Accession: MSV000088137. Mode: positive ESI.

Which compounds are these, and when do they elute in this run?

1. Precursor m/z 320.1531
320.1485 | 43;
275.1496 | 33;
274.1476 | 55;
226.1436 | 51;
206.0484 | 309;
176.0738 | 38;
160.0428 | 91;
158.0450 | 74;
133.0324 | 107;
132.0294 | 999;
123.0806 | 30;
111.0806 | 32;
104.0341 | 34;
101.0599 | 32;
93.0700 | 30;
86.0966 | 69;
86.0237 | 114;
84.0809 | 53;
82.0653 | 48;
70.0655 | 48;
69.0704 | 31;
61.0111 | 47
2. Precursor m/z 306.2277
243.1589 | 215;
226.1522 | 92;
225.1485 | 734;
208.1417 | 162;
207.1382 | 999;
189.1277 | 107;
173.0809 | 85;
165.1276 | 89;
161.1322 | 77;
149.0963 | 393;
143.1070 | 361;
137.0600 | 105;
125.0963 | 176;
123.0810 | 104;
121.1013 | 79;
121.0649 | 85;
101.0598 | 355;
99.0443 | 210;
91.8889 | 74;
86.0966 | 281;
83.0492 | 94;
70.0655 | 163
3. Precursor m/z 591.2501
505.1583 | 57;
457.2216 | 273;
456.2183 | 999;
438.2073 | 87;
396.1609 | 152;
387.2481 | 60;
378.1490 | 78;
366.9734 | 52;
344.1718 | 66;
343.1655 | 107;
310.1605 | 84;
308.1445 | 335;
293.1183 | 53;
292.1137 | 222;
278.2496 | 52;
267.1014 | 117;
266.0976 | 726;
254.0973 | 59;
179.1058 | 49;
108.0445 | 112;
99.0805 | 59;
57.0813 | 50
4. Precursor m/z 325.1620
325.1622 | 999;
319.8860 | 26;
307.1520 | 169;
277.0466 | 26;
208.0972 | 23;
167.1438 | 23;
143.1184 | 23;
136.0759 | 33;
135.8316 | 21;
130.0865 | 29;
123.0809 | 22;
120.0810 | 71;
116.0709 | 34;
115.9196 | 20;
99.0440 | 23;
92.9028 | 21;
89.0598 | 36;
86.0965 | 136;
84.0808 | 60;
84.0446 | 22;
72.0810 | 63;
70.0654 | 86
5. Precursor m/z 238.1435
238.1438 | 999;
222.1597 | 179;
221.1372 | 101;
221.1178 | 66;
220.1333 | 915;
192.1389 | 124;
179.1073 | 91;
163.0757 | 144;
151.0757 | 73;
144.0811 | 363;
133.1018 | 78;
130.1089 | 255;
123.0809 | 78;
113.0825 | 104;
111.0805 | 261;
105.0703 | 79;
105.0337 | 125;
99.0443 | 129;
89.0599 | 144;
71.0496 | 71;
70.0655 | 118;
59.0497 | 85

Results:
1 (320.1531): Ion C14H26NO5S+, likely [M+H]+ of C14H25NO5S; structure open. RT 2.74 min.
Peak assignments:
m/z 61.0111 C2H5S+
m/z 70.0655 C4H8N+
m/z 82.0653 C5H8N+
m/z 84.0809 C5H10N+
m/z 86.0237 C3H4NO2+
m/z 86.0966 C5H12N+
m/z 132.0294 C4H6NO4+
m/z 158.0450 C6H8NO4+
m/z 160.0428 C6H10NO2S+
m/z 206.0484 C7H12NO4S+
m/z 226.1436 C12H20NO3+ (C2H6O2S lost)
m/z 274.1476 C13H24NO3S+ (CH2O2 lost)
Chance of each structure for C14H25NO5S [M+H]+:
CCCCCC(=O)CC(NC(CCSC)C(=O)O)C(=O)O (in silico): 17%
something else: 83%
2 (306.2277): Ion formula C15H32NO5+; adduct and structure open. RT 2.53 min.
Peak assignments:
m/z 83.0492 C5H7O+
m/z 99.0443 C5H7O2+
m/z 101.0598 C5H9O2+
m/z 121.0649 C8H9O+
m/z 121.1013 C9H13+
m/z 123.0810 C8H11O+
m/z 125.0963 C8H13O+
m/z 137.0600 C8H9O2+
m/z 143.1070 C8H15O2+
m/z 149.0963 C10H13O+
m/z 161.1322 C12H17+
m/z 165.1276 C11H17O+
m/z 189.1277 C13H17O+
m/z 207.1382 C13H19O2+ (C2H13NO3 lost)
m/z 225.1485 C13H21O3+ (C2H11NO2 lost)
m/z 243.1589 C13H23O4+ (C2H9NO lost)
3 (591.2501): Ion C33H36FN2O7+, likely [M+H]+ of C33H35FN2O7; structure open. RT 3.70 min.
Peak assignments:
m/z 99.0805 C6H11O+
m/z 108.0445 C6H6NO+
m/z 292.1137 C19H15FNO+
m/z 344.1718 C16H26NO7+
m/z 378.1490 C26H20NO2+
m/z 387.2481 C28H32F+
4 (325.1620): Ion formula probably C13H21N6O4+. Confidence 0.55. RT 2.35 min.
Peak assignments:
m/z 70.0654 C4H8N+
m/z 72.0810 C4H10N+
m/z 84.0446 C4H6NO+
m/z 84.0808 C5H10N+
m/z 86.0965 C5H12N+
m/z 89.0598 C4H9O2+
m/z 99.0440 C5H7O2+
m/z 116.0709 C5H10NO2+
m/z 120.0810 C8H10N+
m/z 123.0809 C8H11O+
m/z 130.0865 C6H12NO2+
m/z 136.0759 C8H10NO+
m/z 143.1184 C7H15N2O+
m/z 307.1520 C13H19N6O3+ (H2O lost)
m/z 325.1622 C13H21N6O4+ (precursor)
Chance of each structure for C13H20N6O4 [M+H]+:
CCN(CC)CC1CN(N=Cc2ncc([N+](=O)[O-])n2C)C(=O)O1: 15%
CCN(CC)CCN=C1N[NH+]([O-])c2cc([N+](=O)[O-])ccc2[NH+]1[O-]: 3%
something else: 82%
5 (238.1435): Ion formula C13H20NO3+; adduct and structure open. Confidence 0.98. RT 2.55 min.
Peak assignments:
m/z 59.0497 C3H7O+
m/z 70.0655 C4H8N+
m/z 71.0496 C4H7O+
m/z 99.0443 C5H7O2+
m/z 105.0337 C7H5O+
m/z 105.0703 C8H9+
m/z 111.0805 C7H11O+
m/z 123.0809 C8H11O+
m/z 133.1018 C10H13+
m/z 144.0811 C10H10N+ (C3H10O3 lost)
m/z 151.0757 C9H11O2+ (C4H9NO lost)
m/z 163.0757 C10H11O2+ (C3H9NO lost)
m/z 179.1073 C11H15O2+ (C2H5NO lost)
m/z 192.1389 C12H18NO+ (CH2O2 lost)
m/z 220.1333 C13H18NO2+ (H2O lost)
m/z 221.1178 C13H17O3+ (NH3 lost)
m/z 238.1438 C13H20NO3+ (precursor)
